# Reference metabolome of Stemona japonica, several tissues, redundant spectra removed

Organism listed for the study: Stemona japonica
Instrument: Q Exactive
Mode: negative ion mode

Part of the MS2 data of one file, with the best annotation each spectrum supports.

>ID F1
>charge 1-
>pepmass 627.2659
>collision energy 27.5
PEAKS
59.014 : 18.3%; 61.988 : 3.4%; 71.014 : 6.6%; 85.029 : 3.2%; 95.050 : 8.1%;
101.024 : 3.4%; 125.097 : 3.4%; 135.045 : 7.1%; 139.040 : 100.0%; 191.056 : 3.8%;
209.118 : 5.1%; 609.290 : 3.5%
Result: Ion formula C30H43O14-; adduct and structure open. (p = 0.98).
Annotated peaks: 59.014 = C2H3O2-; 71.014 = C3H3O2-; 95.050 = C6H7O-; 135.045 = C8H7O2-; 139.040 = C7H7O3-; 209.118 = C12H17O3-

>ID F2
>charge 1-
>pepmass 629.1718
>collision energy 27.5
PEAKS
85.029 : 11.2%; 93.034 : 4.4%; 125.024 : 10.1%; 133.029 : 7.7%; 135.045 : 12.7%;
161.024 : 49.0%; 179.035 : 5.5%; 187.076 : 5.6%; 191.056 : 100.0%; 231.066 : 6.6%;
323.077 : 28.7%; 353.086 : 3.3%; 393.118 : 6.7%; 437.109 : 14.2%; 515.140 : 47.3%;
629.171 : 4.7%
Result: C27H33O17-; most likely C27H34O17 as [M-H]-. No structure assigned. (p = 0.95).
Annotated peaks: 85.029 = C4H5O2-; 93.034 = C6H5O-; 125.024 = C6H5O3-; 133.029 = C8H5O2-; 135.045 = C8H7O2-; 161.024 = C9H5O3-; 179.035 = C9H7O4-; 187.076 = C12H11O2-; 191.056 = C7H11O6-; 231.066 = C13H11O4-; 323.077 = C15H15O8-; 393.118 = C19H21O9-; 437.109 = C20H21O11- (C7H12O6 lost); 515.140 = C22H27O14- (C5H6O3 lost); 629.171 = C27H33O17- (precursor)

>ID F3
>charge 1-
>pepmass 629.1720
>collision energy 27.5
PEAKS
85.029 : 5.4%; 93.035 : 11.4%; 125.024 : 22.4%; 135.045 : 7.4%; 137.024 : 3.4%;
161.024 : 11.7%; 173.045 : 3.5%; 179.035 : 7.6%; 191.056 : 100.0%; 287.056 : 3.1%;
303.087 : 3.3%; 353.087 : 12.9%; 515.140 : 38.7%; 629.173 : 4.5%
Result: C27H33O17-; most likely C27H34O17 as [M-H]-. No structure assigned. (p = 0.94).
Annotated peaks: 85.029 = C4H5O2-; 93.035 = C6H5O-; 125.024 = C6H5O3-; 135.045 = C8H7O2-; 161.024 = C9H5O3-; 179.035 = C9H7O4-; 191.056 = C7H11O6-; 353.087 = C16H17O9-; 515.140 = C22H27O14- (C5H6O3 lost); 629.173 = C27H33O17- (precursor)

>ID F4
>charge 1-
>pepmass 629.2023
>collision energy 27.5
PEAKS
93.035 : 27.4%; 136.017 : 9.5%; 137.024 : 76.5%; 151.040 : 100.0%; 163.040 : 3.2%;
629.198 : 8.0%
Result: C35H33O11-; most likely C35H34O11 as [M-H]-. No structure assigned. (p = 0.94).
Annotated peaks: 93.035 = C6H5O-; 137.024 = C7H5O3-; 151.040 = C8H7O3-; 629.198 = C35H33O11- (precursor)

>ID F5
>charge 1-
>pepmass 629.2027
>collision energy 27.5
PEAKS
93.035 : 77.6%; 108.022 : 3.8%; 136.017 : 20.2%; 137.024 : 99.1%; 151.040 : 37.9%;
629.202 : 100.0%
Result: C35H33O11-; most likely C35H34O11 as [M-H]-. No structure assigned. (p = 0.94).
Annotated peaks: 93.035 = C6H5O-; 136.017 = C7H4O3-•; 137.024 = C7H5O3-; 151.040 = C8H7O3-; 629.202 = C35H33O11- (precursor)

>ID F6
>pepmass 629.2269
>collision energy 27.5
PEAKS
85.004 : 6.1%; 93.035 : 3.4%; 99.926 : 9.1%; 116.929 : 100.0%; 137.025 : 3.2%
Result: Unknown.

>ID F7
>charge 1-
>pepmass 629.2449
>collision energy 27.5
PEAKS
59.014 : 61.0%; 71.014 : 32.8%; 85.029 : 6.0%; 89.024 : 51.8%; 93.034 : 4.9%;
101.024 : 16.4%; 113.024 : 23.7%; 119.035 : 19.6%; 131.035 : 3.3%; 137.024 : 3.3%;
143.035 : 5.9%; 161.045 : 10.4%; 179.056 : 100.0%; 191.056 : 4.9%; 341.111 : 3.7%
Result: Ion formula C29H41O15-; adduct and structure open. (p = 0.99).
Annotated peaks: 59.014 = C2H3O2-; 71.014 = C3H3O2-; 85.029 = C4H5O2-; 89.024 = C3H5O3-; 93.034 = C6H5O-; 101.024 = C4H5O3-; 113.024 = C5H5O3-; 119.035 = C4H7O4-; 143.035 = C6H7O4-; 161.045 = C6H9O5-; 179.056 = C6H11O6-; 191.056 = C7H11O6-

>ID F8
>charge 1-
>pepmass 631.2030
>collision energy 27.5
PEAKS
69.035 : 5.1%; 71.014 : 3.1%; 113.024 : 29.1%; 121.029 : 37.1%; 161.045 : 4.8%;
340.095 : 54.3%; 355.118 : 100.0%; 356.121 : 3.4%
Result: Ion formula C31H35O14-; adduct and structure open. (p = 0.91).
Annotated peaks: 69.035 = C4H5O-; 113.024 = C5H5O3-; 121.029 = C7H5O2-; 161.045 = C6H9O5-; 340.095 = C19H16O6-•; 355.118 = C20H19O6-

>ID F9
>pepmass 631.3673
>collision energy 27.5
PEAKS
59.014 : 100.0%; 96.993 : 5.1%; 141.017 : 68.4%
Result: Unknown.

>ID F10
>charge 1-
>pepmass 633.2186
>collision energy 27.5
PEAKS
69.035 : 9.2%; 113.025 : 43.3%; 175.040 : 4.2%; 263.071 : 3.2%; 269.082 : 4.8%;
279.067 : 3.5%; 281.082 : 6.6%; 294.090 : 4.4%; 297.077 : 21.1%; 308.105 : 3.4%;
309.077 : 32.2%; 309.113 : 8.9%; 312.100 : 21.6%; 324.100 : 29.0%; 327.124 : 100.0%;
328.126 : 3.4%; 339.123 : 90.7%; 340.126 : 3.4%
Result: C31H37O14-; most likely C31H38O14 as [M-H]-. No structure assigned. (p = 0.84).
Candidates for C31H38O14 [M-H]-, with the chance of each: COc1cc(C2Oc3c(OC)cc(C=CCOC4OC(COC(=O)C(C)CC(=O)O)C(O)C(O)C4O)cc3C2CO)ccc1O (in silico): 0.13; none of these: 0.87
Annotated peaks: 69.035 = C4H5O-; 113.025 = C5H5O3-; 175.040 = C10H7O3-; 269.082 = C16H13O4-; 281.082 = C17H13O4-; 297.077 = C17H13O5-; 309.077 = C18H13O5-; 309.113 = C19H17O4-; 312.100 = C18H16O5-•; 324.100 = C19H16O5-•; 327.124 = C19H19O5-; 339.123 = C20H19O5-

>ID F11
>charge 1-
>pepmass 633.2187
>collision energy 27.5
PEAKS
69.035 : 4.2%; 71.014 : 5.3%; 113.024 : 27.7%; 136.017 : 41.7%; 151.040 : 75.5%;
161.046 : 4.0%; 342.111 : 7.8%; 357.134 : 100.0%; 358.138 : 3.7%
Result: Ion formula probably C31H37O14-. (p = 0.85).
Annotated peaks: 69.035 = C4H5O-; 71.014 = C3H3O2-; 113.024 = C5H5O3-; 136.017 = C7H4O3-•; 151.040 = C8H7O3-; 161.046 = C6H9O5-; 357.134 = C20H21O6-

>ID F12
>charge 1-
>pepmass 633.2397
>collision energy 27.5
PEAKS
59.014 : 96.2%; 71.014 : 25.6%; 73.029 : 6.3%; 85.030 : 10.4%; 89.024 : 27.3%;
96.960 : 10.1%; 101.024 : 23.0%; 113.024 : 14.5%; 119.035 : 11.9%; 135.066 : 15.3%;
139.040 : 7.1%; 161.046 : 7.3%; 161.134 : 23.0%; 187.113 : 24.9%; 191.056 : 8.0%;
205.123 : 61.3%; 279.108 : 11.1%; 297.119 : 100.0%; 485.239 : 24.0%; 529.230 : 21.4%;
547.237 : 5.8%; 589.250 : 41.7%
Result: Ion formula C28H41O16-; adduct and structure open. (p = 0.99).
Annotated peaks: 59.014 = C2H3O2-; 71.014 = C3H3O2-; 73.029 = C3H5O2-; 85.030 = C4H5O2-; 89.024 = C3H5O3-; 101.024 = C4H5O3-; 113.024 = C5H5O3-; 119.035 = C4H7O4-; 135.066 = C5H11O4-; 139.040 = C7H7O3-; 161.046 = C6H9O5-; 161.134 = C12H17-; 187.113 = C13H15O-; 191.056 = C7H11O6-; 205.123 = C13H17O2-; 279.108 = C11H19O8-; 297.119 = C11H21O9-; 485.239 = C24H37O10- (C4H4O6 lost); 529.230 = C25H37O12- (C3H4O4 lost); 589.250 = C27H41O14- (CO2 lost)

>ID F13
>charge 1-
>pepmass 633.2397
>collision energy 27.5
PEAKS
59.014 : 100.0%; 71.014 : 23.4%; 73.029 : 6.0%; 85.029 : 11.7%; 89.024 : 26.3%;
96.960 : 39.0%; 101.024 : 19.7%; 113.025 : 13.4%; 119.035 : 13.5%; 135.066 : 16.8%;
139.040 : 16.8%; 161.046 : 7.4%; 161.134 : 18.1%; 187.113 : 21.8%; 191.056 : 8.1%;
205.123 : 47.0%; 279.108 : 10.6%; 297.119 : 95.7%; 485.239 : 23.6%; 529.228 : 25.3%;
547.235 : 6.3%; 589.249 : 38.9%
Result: Ion formula C28H41O16-; adduct and structure open. (p = 0.99).
Annotated peaks: 59.014 = C2H3O2-; 71.014 = C3H3O2-; 73.029 = C3H5O2-; 85.029 = C4H5O2-; 89.024 = C3H5O3-; 101.024 = C4H5O3-; 113.025 = C5H5O3-; 119.035 = C4H7O4-; 135.066 = C5H11O4-; 139.040 = C7H7O3-; 161.046 = C6H9O5-; 161.134 = C12H17-; 187.113 = C13H15O-; 191.056 = C7H11O6-; 205.123 = C13H17O2-; 279.108 = C11H19O8-; 297.119 = C11H21O9-; 485.239 = C24H37O10- (C4H4O6 lost); 529.228 = C25H37O12- (C3H4O4 lost); 589.249 = C27H41O14- (CO2 lost)

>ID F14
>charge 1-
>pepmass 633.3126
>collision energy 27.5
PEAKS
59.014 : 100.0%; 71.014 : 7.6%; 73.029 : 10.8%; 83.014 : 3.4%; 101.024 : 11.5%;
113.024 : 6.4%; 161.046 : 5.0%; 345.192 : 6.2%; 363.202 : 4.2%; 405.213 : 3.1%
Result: Ion formula C30H49O14-; adduct and structure open. (p = 0.91).
Annotated peaks: 59.014 = C2H3O2-; 71.014 = C3H3O2-; 73.029 = C3H5O2-; 101.024 = C4H5O3-; 113.024 = C5H5O3-; 161.046 = C6H9O5-; 345.192 = C17H29O7-; 363.202 = C17H31O8-

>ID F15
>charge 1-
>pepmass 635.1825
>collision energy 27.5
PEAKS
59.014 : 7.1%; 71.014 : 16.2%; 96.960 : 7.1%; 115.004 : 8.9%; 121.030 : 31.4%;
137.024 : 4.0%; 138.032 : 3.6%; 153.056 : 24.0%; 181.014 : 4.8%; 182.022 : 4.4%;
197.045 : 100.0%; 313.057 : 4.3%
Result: Ion formula C26H35O18-; adduct and structure open. (p = 0.90).
Annotated peaks: 59.014 = C2H3O2-; 71.014 = C3H3O2-; 115.004 = C4H3O4-; 121.030 = C7H5O2-; 137.024 = C7H5O3-; 153.056 = C8H9O3-; 181.014 = C8H5O5-; 197.045 = C9H9O5-; 313.057 = C13H13O9-

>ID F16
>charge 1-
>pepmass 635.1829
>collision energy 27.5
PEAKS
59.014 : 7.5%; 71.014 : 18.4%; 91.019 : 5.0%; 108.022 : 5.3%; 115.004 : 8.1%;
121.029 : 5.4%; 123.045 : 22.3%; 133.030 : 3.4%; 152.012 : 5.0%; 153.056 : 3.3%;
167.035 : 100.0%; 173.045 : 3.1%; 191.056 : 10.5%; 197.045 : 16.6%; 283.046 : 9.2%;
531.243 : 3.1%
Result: Ion formula probably C26H35O18-. (p = 0.64).
Annotated peaks: 59.014 = C2H3O2-; 71.014 = C3H3O2-; 115.004 = C4H3O4-; 121.029 = C7H5O2-; 123.045 = C7H7O2-; 167.035 = C8H7O4-; 191.056 = C7H11O6-; 197.045 = C9H9O5-; 283.046 = C12H11O8-

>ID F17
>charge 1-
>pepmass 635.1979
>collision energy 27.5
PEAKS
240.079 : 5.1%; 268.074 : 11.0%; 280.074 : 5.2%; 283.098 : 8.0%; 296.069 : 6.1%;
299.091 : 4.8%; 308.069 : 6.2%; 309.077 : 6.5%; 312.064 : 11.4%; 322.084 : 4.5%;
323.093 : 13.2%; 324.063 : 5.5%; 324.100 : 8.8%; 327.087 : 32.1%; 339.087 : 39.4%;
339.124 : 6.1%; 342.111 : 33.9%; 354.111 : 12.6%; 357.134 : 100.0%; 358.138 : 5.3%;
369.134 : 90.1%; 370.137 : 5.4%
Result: C30H35O15-; most likely C30H36O15 as [M-H]-. No structure assigned. (p = 0.83).
Annotated peaks: 268.074 = C16H12O4-•; 283.098 = C17H15O4-; 309.077 = C18H13O5-; 312.064 = C17H12O6-•; 323.093 = C19H15O5-; 327.087 = C18H15O6-; 339.087 = C19H15O6-; 339.124 = C20H19O5-; 342.111 = C19H18O6-•; 354.111 = C20H18O6-•; 357.134 = C20H21O6-; 369.134 = C21H21O6-

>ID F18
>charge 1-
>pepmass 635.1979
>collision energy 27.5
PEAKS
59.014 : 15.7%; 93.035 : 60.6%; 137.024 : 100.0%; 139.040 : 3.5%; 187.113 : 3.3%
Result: C30H35O15-; most likely C30H36O15 as [M-H]-. No structure assigned. (p = 0.97).
Annotated peaks: 59.014 = C2H3O2-; 93.035 = C6H5O-; 137.024 = C7H5O3-

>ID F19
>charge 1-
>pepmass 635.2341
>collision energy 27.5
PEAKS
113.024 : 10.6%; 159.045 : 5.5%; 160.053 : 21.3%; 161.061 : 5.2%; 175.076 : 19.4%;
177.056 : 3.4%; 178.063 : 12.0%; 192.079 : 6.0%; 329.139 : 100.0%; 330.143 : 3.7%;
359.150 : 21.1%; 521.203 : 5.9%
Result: Ion formula C31H39O14-; adduct and structure open. (p = 0.96).
Annotated peaks: 113.024 = C5H5O3-; 159.045 = C10H7O2-; 160.053 = C10H8O2-•; 161.061 = C10H9O2-; 175.076 = C11H11O2-; 178.063 = C10H10O3-•; 329.139 = C19H21O5-; 359.150 = C20H23O6-; 521.203 = C26H33O11- (C5H6O3 lost)

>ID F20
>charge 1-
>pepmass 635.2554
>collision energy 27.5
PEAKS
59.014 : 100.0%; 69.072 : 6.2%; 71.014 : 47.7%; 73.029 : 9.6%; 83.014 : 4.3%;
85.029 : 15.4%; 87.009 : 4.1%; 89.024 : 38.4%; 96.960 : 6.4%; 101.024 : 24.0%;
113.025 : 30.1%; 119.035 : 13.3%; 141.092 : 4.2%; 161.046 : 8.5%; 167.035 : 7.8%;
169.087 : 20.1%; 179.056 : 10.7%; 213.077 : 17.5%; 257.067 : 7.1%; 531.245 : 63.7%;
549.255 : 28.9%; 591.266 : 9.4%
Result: Ion formula C28H43O16-; adduct and structure open. (p = 0.98).
Annotated peaks: 59.014 = C2H3O2-; 69.072 = C5H9-; 71.014 = C3H3O2-; 73.029 = C3H5O2-; 83.014 = C4H3O2-; 85.029 = C4H5O2-; 87.009 = C3H3O3-; 89.024 = C3H5O3-; 101.024 = C4H5O3-; 113.025 = C5H5O3-; 119.035 = C4H7O4-; 141.092 = C8H13O2-; 161.046 = C6H9O5-; 167.035 = C8H7O4-; 169.087 = C9H13O3-; 179.056 = C6H11O6-; 213.077 = C10H13O5-; 257.067 = C11H13O7-; 531.245 = C25H39O12- (C3H4O4 lost); 549.255 = C25H41O13- (C3H2O3 lost); 591.266 = C27H43O14- (CO2 lost)
